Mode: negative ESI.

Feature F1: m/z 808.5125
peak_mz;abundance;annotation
91.930;64;
149.909;70;
182.189;76;
185.055;60;
225.186;480;C14H25O2-
239.203;149;
257.228;108;C19H29-
287.204;175;
301.217;1000;C20H29O2-
331.051;69;
397.130;78;C22H21O7-
501.144;86;
734.477;203;C41H69NO8P- (C3H6O2 lost)
Result: Head-group and chain ions give phosphatidylcholine: PC 14:1_20:5, C42H72NO8P, [M+CH3COO]-. Double-bond positions are not determined. Retention time: 6.4 min. Energy setting: 30.

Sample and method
Sample origin: Caenorhabditis elegans
Instrument: Thermo Orbitrap ID-X Tribrid
Time: day 1 adult
Genotype: wild type
Material: whole worms (day 1 adults)
Medium: NGM plates with OP50, 51 mM NaCl
Method: negative mode lipidomics, C18
Sample metadata: sample source: C.Elegans tissue
Study: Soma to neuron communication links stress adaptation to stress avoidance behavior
